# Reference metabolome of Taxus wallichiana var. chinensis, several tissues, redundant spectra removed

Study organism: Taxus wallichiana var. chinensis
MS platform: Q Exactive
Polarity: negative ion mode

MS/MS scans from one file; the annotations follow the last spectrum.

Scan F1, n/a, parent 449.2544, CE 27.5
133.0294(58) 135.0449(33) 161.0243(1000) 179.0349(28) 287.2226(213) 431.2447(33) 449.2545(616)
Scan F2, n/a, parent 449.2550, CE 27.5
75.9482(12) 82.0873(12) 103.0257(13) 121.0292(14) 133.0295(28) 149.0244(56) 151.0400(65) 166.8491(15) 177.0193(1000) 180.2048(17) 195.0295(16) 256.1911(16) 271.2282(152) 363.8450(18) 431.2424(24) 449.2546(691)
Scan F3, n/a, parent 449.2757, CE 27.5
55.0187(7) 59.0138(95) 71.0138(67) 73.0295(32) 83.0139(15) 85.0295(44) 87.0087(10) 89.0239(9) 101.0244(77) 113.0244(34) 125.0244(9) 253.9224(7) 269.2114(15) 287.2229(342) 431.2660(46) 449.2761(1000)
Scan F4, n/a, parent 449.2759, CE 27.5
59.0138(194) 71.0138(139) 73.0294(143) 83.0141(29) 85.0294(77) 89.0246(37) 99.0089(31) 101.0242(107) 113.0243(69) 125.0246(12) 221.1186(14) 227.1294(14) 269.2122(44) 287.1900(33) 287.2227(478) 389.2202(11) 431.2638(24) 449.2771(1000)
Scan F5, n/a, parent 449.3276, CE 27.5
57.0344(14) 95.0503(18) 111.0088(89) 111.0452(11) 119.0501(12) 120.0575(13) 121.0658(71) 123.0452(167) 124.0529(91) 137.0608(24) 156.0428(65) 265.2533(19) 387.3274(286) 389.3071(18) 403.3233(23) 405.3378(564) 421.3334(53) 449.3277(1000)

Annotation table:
F1 (449.2544): Composition C25H37O7-; not identified further. Likely class: Cinnamic acids and derivatives.
Peaks: 449.2545: C25H37O7- precursor; 287.2226: C16H31O4-; 161.0243: C9H5O3-; 133.0294: C8H5O2-
F2 (449.2550): Best ion formula, uncertain: C25H37O7-.
Peaks: 449.2546: C25H37O7- precursor; 271.2282: C16H31O3-; 177.0193: C9H5O4-; 151.0400: C8H7O3-; 149.0244: C8H5O3-
F3 (449.2757): C22H41O9-; most likely C22H42O9 as [M-H]-. No structure assigned.
Peaks: 449.2761: C22H41O9- precursor; 431.2660: C22H39O8-; 287.2229: C16H31O4-; 113.0244: C5H5O3-; 101.0244: C4H5O3-; 85.0295: C4H5O2-; 83.0139: C4H3O2-; 73.0295: C3H5O2-; 71.0138: C3H3O2-; 59.0138: C2H3O2-
Chance of each structure for C22H42O9 [M-H]-: O=C(O)CCCCCCCCCCCCCC(O)COC1OC(CO)C(O)C(O)C1O (in silico), p=0.05; O=C(O)CCCCCCCCC(O)CCCCCCOC1OC(CO)C(O)C(O)C1O (in silico), p=0.03; O=C(O)CCCCCCC(O)CCCCCCCCOC1OC(CO)C(O)C(O)C1O (in silico), p=0.03; O=C(O)CCCCCCCC(O)CCCCCCCOC1OC(CO)C(O)C(O)C1O (in silico), p=0.03; other, p=0.86
F4 (449.2759): C22H41O9-; most likely C22H42O9 as [M-H]-. No structure assigned.
Peaks: 449.2771: C22H41O9- precursor; 287.2227: C16H31O4-; 269.2122: C16H29O3-; 113.0243: C5H5O3-; 101.0242: C4H5O3-; 99.0089: C4H3O3-; 89.0246: C3H5O3-; 85.0294: C4H5O2-; 83.0141: C4H3O2-; 73.0294: C3H5O2-; 71.0138: C3H3O2-; 59.0138: C2H3O2-
Chance of each structure for C22H42O9 [M-H]-: O=C(O)CCCCCCCCCCCCCC(O)COC1OC(CO)C(O)C(O)C1O (in silico), p=0.05; O=C(O)CCCCCCCCC(O)CCCCCCOC1OC(CO)C(O)C(O)C1O (in silico), p=0.03; O=C(O)CCCCCCC(O)CCCCCCCCOC1OC(CO)C(O)C(O)C1O (in silico), p=0.03; O=C(O)CCCCCCCC(O)CCCCCCCOC1OC(CO)C(O)C(O)C1O (in silico), p=0.03; other, p=0.86
F5 (449.3276): Composition C27H45O5-; not identified further.
Peaks: 449.3277: C27H45O5- precursor; 421.3334: C26H45O4-; 405.3378: C26H45O3-; 403.3233: C26H43O3-; 387.3274: C26H43O2-; 156.0428: C7H8O4-•; 137.0608: C8H9O2-; 124.0529: C7H8O2-•; 123.0452: C7H7O2-; 121.0658: C8H9O-; 111.0088: C5H3O3-
